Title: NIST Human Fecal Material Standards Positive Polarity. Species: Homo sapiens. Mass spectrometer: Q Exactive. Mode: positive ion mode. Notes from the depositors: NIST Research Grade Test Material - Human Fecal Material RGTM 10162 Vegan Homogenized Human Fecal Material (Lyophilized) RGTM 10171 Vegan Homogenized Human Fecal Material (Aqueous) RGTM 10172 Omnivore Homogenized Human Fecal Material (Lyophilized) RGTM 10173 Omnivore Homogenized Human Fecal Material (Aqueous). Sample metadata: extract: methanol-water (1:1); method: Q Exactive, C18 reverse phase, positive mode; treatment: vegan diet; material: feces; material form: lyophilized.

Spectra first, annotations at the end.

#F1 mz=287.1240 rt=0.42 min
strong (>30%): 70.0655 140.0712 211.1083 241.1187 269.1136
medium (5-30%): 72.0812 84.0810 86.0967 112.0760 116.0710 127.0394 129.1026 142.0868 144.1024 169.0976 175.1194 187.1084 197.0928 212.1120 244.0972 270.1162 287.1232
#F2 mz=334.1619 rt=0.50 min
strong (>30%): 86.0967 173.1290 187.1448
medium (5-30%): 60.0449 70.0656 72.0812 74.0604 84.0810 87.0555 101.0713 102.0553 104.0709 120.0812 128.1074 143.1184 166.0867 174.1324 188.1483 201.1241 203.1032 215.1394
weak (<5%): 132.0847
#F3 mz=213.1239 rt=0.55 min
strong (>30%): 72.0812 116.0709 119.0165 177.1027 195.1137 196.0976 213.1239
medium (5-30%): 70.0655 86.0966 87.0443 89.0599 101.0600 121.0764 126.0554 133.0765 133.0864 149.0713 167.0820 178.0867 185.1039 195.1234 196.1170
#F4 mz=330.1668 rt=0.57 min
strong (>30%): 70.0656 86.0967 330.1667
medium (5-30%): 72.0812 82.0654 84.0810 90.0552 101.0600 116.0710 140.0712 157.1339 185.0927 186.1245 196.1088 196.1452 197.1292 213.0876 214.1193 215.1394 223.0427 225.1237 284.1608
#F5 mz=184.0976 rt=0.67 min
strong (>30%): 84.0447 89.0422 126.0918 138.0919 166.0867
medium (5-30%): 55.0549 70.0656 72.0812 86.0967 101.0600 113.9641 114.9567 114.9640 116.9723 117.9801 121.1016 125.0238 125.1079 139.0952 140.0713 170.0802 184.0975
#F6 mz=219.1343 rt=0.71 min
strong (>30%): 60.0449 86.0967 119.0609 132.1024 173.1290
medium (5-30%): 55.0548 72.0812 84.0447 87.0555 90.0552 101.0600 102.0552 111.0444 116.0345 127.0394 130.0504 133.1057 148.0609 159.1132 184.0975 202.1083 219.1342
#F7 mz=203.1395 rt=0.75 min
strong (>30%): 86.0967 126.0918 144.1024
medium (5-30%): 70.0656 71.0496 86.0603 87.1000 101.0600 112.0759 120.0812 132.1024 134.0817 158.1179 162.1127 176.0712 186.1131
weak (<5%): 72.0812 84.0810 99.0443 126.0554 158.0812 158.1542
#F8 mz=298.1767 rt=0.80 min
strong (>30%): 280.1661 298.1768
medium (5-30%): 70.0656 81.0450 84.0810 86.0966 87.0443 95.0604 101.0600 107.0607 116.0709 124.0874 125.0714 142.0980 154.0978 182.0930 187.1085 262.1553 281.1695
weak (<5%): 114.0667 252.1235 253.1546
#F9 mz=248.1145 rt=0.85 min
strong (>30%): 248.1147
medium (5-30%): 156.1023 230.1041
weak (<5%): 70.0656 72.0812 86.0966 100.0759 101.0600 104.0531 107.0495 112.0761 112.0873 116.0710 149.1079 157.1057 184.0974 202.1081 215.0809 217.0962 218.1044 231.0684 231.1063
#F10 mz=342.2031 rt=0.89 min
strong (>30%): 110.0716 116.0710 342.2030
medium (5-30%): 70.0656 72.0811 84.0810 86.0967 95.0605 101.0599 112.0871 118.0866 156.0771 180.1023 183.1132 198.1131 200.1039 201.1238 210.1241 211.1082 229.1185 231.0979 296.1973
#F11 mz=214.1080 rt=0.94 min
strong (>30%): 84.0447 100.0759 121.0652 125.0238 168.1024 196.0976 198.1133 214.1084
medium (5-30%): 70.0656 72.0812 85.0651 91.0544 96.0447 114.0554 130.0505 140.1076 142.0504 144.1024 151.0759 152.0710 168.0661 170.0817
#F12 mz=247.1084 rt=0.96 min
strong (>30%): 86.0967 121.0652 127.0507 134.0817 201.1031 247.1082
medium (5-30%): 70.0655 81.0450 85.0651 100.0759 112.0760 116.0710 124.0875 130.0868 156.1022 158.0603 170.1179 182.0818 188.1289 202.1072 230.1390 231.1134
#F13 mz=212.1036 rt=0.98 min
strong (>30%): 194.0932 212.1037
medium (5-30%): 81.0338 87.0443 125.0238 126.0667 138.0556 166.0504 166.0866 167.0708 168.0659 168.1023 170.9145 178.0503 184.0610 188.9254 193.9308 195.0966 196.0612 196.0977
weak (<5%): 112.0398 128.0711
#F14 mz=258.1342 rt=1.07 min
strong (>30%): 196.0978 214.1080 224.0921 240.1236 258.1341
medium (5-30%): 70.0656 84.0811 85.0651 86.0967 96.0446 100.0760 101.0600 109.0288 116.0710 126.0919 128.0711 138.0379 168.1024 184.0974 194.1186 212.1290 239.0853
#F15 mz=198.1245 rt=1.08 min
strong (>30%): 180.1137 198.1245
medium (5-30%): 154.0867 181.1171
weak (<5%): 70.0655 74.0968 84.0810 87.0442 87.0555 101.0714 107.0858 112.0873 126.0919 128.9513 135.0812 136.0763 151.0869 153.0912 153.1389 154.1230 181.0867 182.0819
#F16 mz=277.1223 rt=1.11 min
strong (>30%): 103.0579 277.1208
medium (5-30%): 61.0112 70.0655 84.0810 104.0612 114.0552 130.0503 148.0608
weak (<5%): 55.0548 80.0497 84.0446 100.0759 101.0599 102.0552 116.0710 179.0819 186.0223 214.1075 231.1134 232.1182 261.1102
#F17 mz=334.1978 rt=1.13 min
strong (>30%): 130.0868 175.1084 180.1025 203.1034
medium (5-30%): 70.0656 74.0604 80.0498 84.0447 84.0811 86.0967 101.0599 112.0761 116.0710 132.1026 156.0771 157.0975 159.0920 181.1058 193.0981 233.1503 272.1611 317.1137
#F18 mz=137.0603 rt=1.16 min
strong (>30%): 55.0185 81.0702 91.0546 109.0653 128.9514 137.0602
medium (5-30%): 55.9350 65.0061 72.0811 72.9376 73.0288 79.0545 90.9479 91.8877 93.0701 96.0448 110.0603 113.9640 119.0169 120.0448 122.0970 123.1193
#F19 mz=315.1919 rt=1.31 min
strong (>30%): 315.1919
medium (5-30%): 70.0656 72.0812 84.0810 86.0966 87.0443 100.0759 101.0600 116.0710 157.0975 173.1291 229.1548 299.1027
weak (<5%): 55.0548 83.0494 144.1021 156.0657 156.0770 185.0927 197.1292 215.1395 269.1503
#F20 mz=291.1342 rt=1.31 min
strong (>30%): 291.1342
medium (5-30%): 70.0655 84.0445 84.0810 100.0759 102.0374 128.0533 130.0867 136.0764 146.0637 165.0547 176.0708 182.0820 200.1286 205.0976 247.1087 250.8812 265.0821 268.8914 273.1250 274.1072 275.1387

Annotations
F1 (287.1240): Ion C12H19N2O6+, likely [M+H]+ of C12H18N2O6; structure open. Confidence 0.79.
Annotated peaks: m/z 70.0655 C4H8N+ | m/z 72.0812 C4H10N+ | m/z 84.0810 C5H10N+ | m/z 86.0967 C5H12N+ | m/z 112.0760 C6H10NO+ | m/z 116.0710 C5H10NO2+ | m/z 127.0394 C6H7O3+ | m/z 129.1026 C6H13N2O+ | m/z 140.0712 C7H10NO2+ | m/z 142.0868 C7H12NO2+ | m/z 144.1024 C7H14NO2+ | m/z 169.0976 C8H13N2O2+ | m/z 187.1084 C8H15N2O3+ | m/z 197.0928 C9H13N2O3+ | m/z 211.1083 C10H15N2O3+ | m/z 241.1187 C11H17N2O4+ | m/z 269.1136 C12H17N2O5+ | m/z 287.1232 precursor
F2 (334.1619): Ion C13H24N3O7+, likely [M+H]+ of C13H23N3O7; structure open.
Annotated peaks: m/z 60.0449 C2H6NO+ | m/z 70.0656 C4H8N+ | m/z 72.0812 C4H10N+ | m/z 74.0604 C3H8NO+ | m/z 84.0810 C5H10N+ | m/z 86.0967 C5H12N+ | m/z 87.0555 C3H7N2O+ | m/z 101.0713 C4H9N2O+ | m/z 102.0553 C4H8NO2+ | m/z 104.0709 C4H10NO2+ | m/z 120.0812 C8H10N+ | m/z 128.1074 C7H14NO+ | m/z 143.1184 C7H15N2O+ | m/z 166.0867 C9H12NO2+ | m/z 173.1290 C8H17N2O2+ | m/z 187.1448 C9H19N2O2+ | m/z 201.1241 C9H17N2O3+ | m/z 203.1032 C8H15N2O4+ | m/z 215.1394 C10H19N2O3+
F3 (213.1239): Ion C10H17N2O3+, likely [M+H]+ of C10H16N2O3; structure open.
Annotated peaks: m/z 70.0655 C4H8N+ | m/z 72.0812 C4H10N+ | m/z 86.0966 C5H12N+ | m/z 87.0443 C4H7O2+ | m/z 89.0599 C4H9O2+ | m/z 101.0600 C5H9O2+ | m/z 116.0709 C5H10NO2+ | m/z 121.0764 C7H9N2+ | m/z 126.0554 C6H8NO2+ | m/z 133.0765 C8H9N2+ | m/z 133.0864 C6H13O3+ | m/z 149.0713 C8H9N2O+ | m/z 167.0820 C8H11N2O2+ | m/z 177.1027 C10H13N2O+ | m/z 178.0867 C10H12NO2+ | m/z 195.1137 C10H15N2O2+ | m/z 196.0976 C10H14NO3+ | m/z 213.1239 precursor
Ranked candidates for C10H16N2O3 [M+H]+: OCCc1cnc(CCO)c(CCO)n1 (in silico): 0.16 | other: 0.84
F4 (330.1668): Ion C14H24N3O6+, likely [M+H]+ of C14H23N3O6; structure open. Confidence 0.78.
Annotated peaks: m/z 70.0656 C4H8N+ | m/z 72.0812 C4H10N+ | m/z 82.0654 C5H8N+ | m/z 84.0810 C5H10N+ | m/z 86.0967 C5H12N+ | m/z 90.0552 C3H8NO2+ | m/z 101.0600 C5H9O2+ | m/z 116.0710 C5H10NO2+ | m/z 140.0712 C7H10NO2+ | m/z 157.1339 C8H17N2O+ | m/z 185.0927 C8H13N2O3+ | m/z 186.1245 C8H16N3O2+ | m/z 196.1088 C9H14N3O2+ | m/z 196.1452 C10H18N3O+ | m/z 197.1292 C10H17N2O2+ | m/z 213.0876 C9H13N2O4+ | m/z 214.1193 C9H16N3O3+ | m/z 215.1394 C10H19N2O3+ | m/z 225.1237 C11H17N2O3+ | m/z 284.1608 C13H22N3O4+ | m/z 330.1667 precursor
Ranked candidates for C14H23N3O6 [M+H]+: Pro-Asp-Val, CC(C)C(NC(=O)C(CC(=O)O)NC(=O)C1CCCN1)C(=O)O: 0.32 | Asp-Pro-Val, CC(C)C(NC(=O)C1CCCN1C(=O)C(N)CC(=O)O)C(=O)O: 0.15 | CCCC(NC(=O)C(CC(=O)O)NC(=O)C1CCCN1)C(=O)O (in silico): 0.03 | other: 0.50
F5 (184.0976): Ion formula C9H14NO3+; adduct and structure open.
Annotated peaks: m/z 55.0549 C4H7+ | m/z 70.0656 C4H8N+ | m/z 72.0812 C4H10N+ | m/z 84.0447 C4H6NO+ | m/z 86.0967 C5H12N+ | m/z 101.0600 C5H9O2+ | m/z 125.0238 C6H5O3+ | m/z 126.0918 C7H12NO+ | m/z 138.0919 C8H12NO+ | m/z 140.0713 C7H10NO2+ | m/z 166.0867 C9H12NO2+ | m/z 184.0975 precursor
F6 (219.1343): Ion C9H19N2O4+, likely [M+H]+ of C9H18N2O4; structure open. Class: Carboxylic acids and derivatives. Confidence 0.99.
Annotated peaks: m/z 55.0548 C4H7+ | m/z 60.0449 C2H6NO+ | m/z 72.0812 C4H10N+ | m/z 84.0447 C4H6NO+ | m/z 86.0967 C5H12N+ | m/z 87.0555 C3H7N2O+ | m/z 90.0552 C3H8NO2+ | m/z 101.0600 C5H9O2+ | m/z 102.0552 C4H8NO2+ | m/z 111.0444 C6H7O2+ | m/z 116.0345 C4H6NO3+ | m/z 119.0609 C7H7N2+ | m/z 127.0394 C6H7O3+ | m/z 130.0504 C5H8NO3+ | m/z 132.1024 C6H14NO2+ | m/z 148.0609 C5H10NO4+ | m/z 159.1132 C7H15N2O2+ | m/z 173.1290 C8H17N2O2+ | m/z 184.0975 C9H14NO3+ | m/z 202.1083 C9H16NO4+ | m/z 219.1342 precursor
Ranked candidates for C9H18N2O4 [M+H]+: Ser-Ile, CCC(C)C(NC(=O)C(N)CO)C(=O)O: 0.05 | Serylleucine, CC(C)CC(NC(=O)C(N)CO)C(=O)O: 0.05 | other: 0.90
F7 (203.1395): Ion C9H19N2O3+, likely [M+H]+ of C9H18N2O3; structure open. Confidence 0.80.
Annotated peaks: m/z 70.0656 C4H8N+ | m/z 71.0496 C4H7O+ | m/z 72.0812 C4H10N+ | m/z 84.0810 C5H10N+ | m/z 86.0603 C4H8NO+ | m/z 86.0967 C5H12N+ | m/z 99.0443 C5H7O2+ | m/z 101.0600 C5H9O2+ | m/z 112.0759 C6H10NO+ | m/z 120.0812 C8H10N+ | m/z 126.0554 C6H8NO2+ | m/z 126.0918 C7H12NO+ | m/z 132.1024 C6H14NO2+ | m/z 134.0817 C5H12NO3+ | m/z 144.1024 C7H14NO2+ | m/z 158.0812 C7H12NO3+ | m/z 158.1179 C8H16NO2+ | m/z 162.1127 C7H16NO3+ | m/z 186.1131 C9H16NO3+
F8 (298.1767): Ion C14H24N3O4+, likely [M+H]+ of C14H23N3O4; structure open. Class: Fatty Acyls.
Annotated peaks: m/z 70.0656 C4H8N+ | m/z 81.0450 C4H5N2+ | m/z 84.0810 C5H10N+ | m/z 86.0966 C5H12N+ | m/z 87.0443 C4H7O2+ | m/z 95.0604 C5H7N2+ | m/z 101.0600 C5H9O2+ | m/z 107.0607 C6H7N2+ | m/z 114.0667 C4H8N3O+ | m/z 116.0709 C5H10NO2+ | m/z 124.0874 C6H10N3+ | m/z 125.0714 C6H9N2O+ | m/z 142.0980 C6H12N3O+ | m/z 154.0978 C7H12N3O+ | m/z 182.0930 C8H12N3O2+ | m/z 187.1085 C8H15N2O3+ | m/z 252.1235 C13H18NO4+ | m/z 253.1546 C13H21N2O3+ | m/z 262.1553 C14H20N3O2+ | m/z 280.1661 C14H22N3O3+ | m/z 298.1768 precursor
Ranked candidates for C14H23N3O4 [M+H]+: O=C(O)CCCCCCC(=O)NC(CO)Cc1cnc[nH]1 (in silico): 0.20 | other: 0.80
F9 (248.1145): Best ion formula, uncertain: C11H14N5O2+. Confidence 0.56.
Annotated peaks: m/z 70.0656 C4H8N+ | m/z 72.0812 C4H10N+ | m/z 100.0759 C5H10NO+ | m/z 101.0600 C5H9O2+ | m/z 107.0495 C7H7O+ | m/z 112.0761 C6H10NO+ | m/z 112.0873 C5H10N3+ | m/z 116.0710 C5H10NO2+ | m/z 149.1079 C9H13N2+ | m/z 215.0809 C10H9N5O+• | m/z 217.0962 C10H11N5O+• | m/z 218.1044 C10H12N5O+ | m/z 230.1041 C11H12N5O+ | m/z 248.1147 precursor
F10 (342.2031): Ion C16H28N3O5+, likely [M+H]+ of C16H27N3O5; structure open.
Annotated peaks: m/z 70.0656 C4H8N+ | m/z 72.0811 C4H10N+ | m/z 84.0810 C5H10N+ | m/z 86.0967 C5H12N+ | m/z 95.0605 C5H7N2+ | m/z 101.0599 C5H9O2+ | m/z 110.0716 C5H8N3+ | m/z 112.0871 C5H10N3+ | m/z 116.0710 C5H10NO2+ | m/z 118.0866 C5H12NO2+ | m/z 156.0771 C6H10N3O2+ | m/z 180.1023 C10H14NO2+ | m/z 183.1132 C9H15N2O2+ | m/z 198.1131 C10H16NO3+ | m/z 200.1039 C8H14N3O3+ | m/z 201.1238 C9H17N2O3+ | m/z 210.1241 C10H16N3O2+ | m/z 211.1082 C10H15N2O3+ | m/z 229.1185 C10H17N2O4+ | m/z 231.0979 C9H15N2O5+ | m/z 296.1973 C15H26N3O3+ | m/z 342.2030 precursor
F11 (214.1080): Ion C10H16NO4+, likely [M+H]+ of C10H15NO4; structure open.
Annotated peaks: m/z 70.0656 C4H8N+ | m/z 72.0812 C4H10N+ | m/z 84.0447 C4H6NO+ | m/z 85.0651 C5H9O+ | m/z 91.0544 C7H7+ | m/z 96.0447 C5H6NO+ | m/z 100.0759 C5H10NO+ | m/z 114.0554 C5H8NO2+ | m/z 121.0652 C8H9O+ | m/z 125.0238 C6H5O3+ | m/z 130.0505 C5H8NO3+ | m/z 140.1076 C8H14NO+ | m/z 142.0504 C6H8NO3+ | m/z 144.1024 C7H14NO2+ | m/z 151.0759 C9H11O2+ | m/z 152.0710 C8H10NO2+ | m/z 168.0661 C8H10NO3+ | m/z 168.1024 C9H14NO2+ | m/z 170.0817 C8H12NO3+ | m/z 196.0976 C10H14NO3+ | m/z 214.1084 precursor
F12 (247.1084): Ion C13H15N2O3+, likely [M+H]+ of C13H14N2O3; structure open. Confidence 0.82.
Annotated peaks: m/z 70.0655 C4H8N+ | m/z 81.0450 C4H5N2+ | m/z 85.0651 C5H9O+ | m/z 100.0759 C5H10NO+ | m/z 112.0760 C6H10NO+ | m/z 116.0710 C5H10NO2+ | m/z 121.0652 C8H9O+ | m/z 127.0507 C5H7N2O2+ | m/z 158.0603 C10H8NO+ | m/z 182.0818 C9H12NO3+ | m/z 201.1031 C12H13N2O+ | m/z 247.1082 precursor
F13 (212.1036): Ion C9H14N3O3+, likely [M+H]+ of C9H13N3O3; structure open.
Annotated peaks: m/z 81.0338 C5H5O+ | m/z 87.0443 C4H7O2+ | m/z 112.0398 C5H6NO2+ | m/z 125.0238 C6H5O3+ | m/z 126.0667 C5H8N3O+ | m/z 138.0556 C7H8NO2+ | m/z 166.0504 C8H8NO3+ | m/z 168.0659 C8H10NO3+ | m/z 194.0932 C9H12N3O2+ | m/z 212.1037 precursor
F14 (258.1342): Ion C12H20NO5+, likely [M+H]+ of C12H19NO5; structure open. Confidence 0.95.
Annotated peaks: m/z 70.0656 C4H8N+ | m/z 84.0811 C5H10N+ | m/z 85.0651 C5H9O+ | m/z 86.0967 C5H12N+ | m/z 96.0446 C5H6NO+ | m/z 100.0760 C5H10NO+ | m/z 101.0600 C5H9O2+ | m/z 109.0288 C6H5O2+ | m/z 116.0710 C5H10NO2+ | m/z 126.0919 C7H12NO+ | m/z 128.0711 C6H10NO2+ | m/z 168.1024 C9H14NO2+ | m/z 184.0974 C9H14NO3+ | m/z 194.1186 C11H16NO2+ | m/z 196.0978 C10H14NO3+ | m/z 212.1290 C11H18NO3+ | m/z 214.1080 C10H16NO4+ | m/z 224.0921 C11H14NO4+ | m/z 240.1236 C12H18NO4+ | m/z 258.1341 precursor
F15 (198.1245): Best ion formula, uncertain: C9H16N3O2+. Confidence 0.55.
Annotated peaks: m/z 87.0442 C4H7O2+ | m/z 87.0555 C3H7N2O+ | m/z 101.0714 C4H9N2O+ | m/z 112.0873 C5H10N3+ | m/z 126.0919 C7H12NO+ | m/z 136.0763 C8H10NO+ | m/z 154.0867 C8H12NO2+ | m/z 180.1137 C9H14N3O+ | m/z 198.1245 precursor
Ranked candidates for C9H15N3O2 [M+H]+: O=C(O)CCCNCCc1cnc[nH]1 (in silico): 0.13 | other: 0.87
F16 (277.1223): Not annotated.
F17 (334.1978): Ion C14H28N3O6+, likely [M+H]+ of C14H27N3O6; structure open.
Annotated peaks: m/z 70.0656 C4H8N+ | m/z 74.0604 C3H8NO+ | m/z 80.0498 C5H6N+ | m/z 84.0447 C4H6NO+ | m/z 84.0811 C5H10N+ | m/z 86.0967 C5H12N+ | m/z 101.0599 C5H9O2+ | m/z 112.0761 C6H10NO+ | m/z 116.0710 C5H10NO2+ | m/z 130.0868 C6H12NO2+ | m/z 132.1026 C6H14NO2+ | m/z 156.0771 C6H10N3O2+ | m/z 157.0975 C7H13N2O2+ | m/z 159.0920 C10H11N2+ | m/z 175.1084 C7H15N2O3+ | m/z 180.1025 C10H14NO2+ | m/z 203.1034 C8H15N2O4+ | m/z 233.1503 C10H21N2O4+ | m/z 272.1611 C12H22N3O4+
F18 (137.0603): Ion formula C8H9O2+; adduct and structure open. Confidence 0.96.
Annotated peaks: m/z 55.0185 C3H3O+ | m/z 73.0288 C3H5O2+ | m/z 79.0545 C6H7+ | m/z 81.0702 C6H9+ | m/z 91.0546 C7H7+ | m/z 93.0701 C7H9+ | m/z 109.0653 C7H9O+ | m/z 137.0602 precursor
Ranked candidates: hexahydrophthalic anhydride, O=C1OC(=O)C2CCCCC12 as [M+H-H2O]+: 0.22 | Phenylacetic acid, O=C(O)Cc1ccccc1 as [M+H]+: 0.04 | other: 0.74
F19 (315.1919): Best ion formula, uncertain: C15H27N2O5+.
Annotated peaks: m/z 55.0548 C4H7+ | m/z 70.0656 C4H8N+ | m/z 72.0812 C4H10N+ | m/z 83.0494 C5H7O+ | m/z 84.0810 C5H10N+ | m/z 86.0966 C5H12N+ | m/z 87.0443 C4H7O2+ | m/z 100.0759 C5H10NO+ | m/z 101.0600 C5H9O2+ | m/z 116.0710 C5H10NO2+ | m/z 144.1021 C7H14NO2+ | m/z 156.0657 C7H10NO3+ | m/z 157.0975 C7H13N2O2+ | m/z 173.1291 C8H17N2O2+ | m/z 185.0927 C8H13N2O3+ | m/z 197.1292 C10H17N2O2+ | m/z 215.1395 C10H19N2O3+ | m/z 229.1548 C11H21N2O3+ | m/z 269.1503 C13H21N2O4+ | m/z 315.1919 precursor
F20 (291.1342): Ion formula C15H19N2O4+; adduct and structure open.
Annotated peaks: m/z 70.0655 C4H8N+ | m/z 84.0445 C4H6NO+ | m/z 84.0810 C5H10N+ | m/z 100.0759 C5H10NO+ | m/z 130.0867 C6H12NO2+ | m/z 136.0764 C8H10NO+ | m/z 165.0547 C9H9O3+ | m/z 176.0708 C10H10NO2+ | m/z 182.0820 C9H12NO3+ | m/z 205.0976 C11H13N2O2+ | m/z 247.1087 C13H15N2O3+ | m/z 273.1250 C15H17N2O3+ | m/z 274.1072 C15H16NO4+ | m/z 291.1342 precursor
Ranked candidates for C15H18N2O4 [M+H]+: O=C(O)C(Cc1ccc(O)cc1)NC(=O)C1CCC=CN1 (in silico): 0.07 | NC1C=CC(C(=O)NC(Cc2ccc(O)cc2)C(=O)O)C1: 0.05 | CC(C(=O)NC(Cc1ccc(O)cc1)C(=O)O)=C1CNC1: 0.04 | other: 0.84
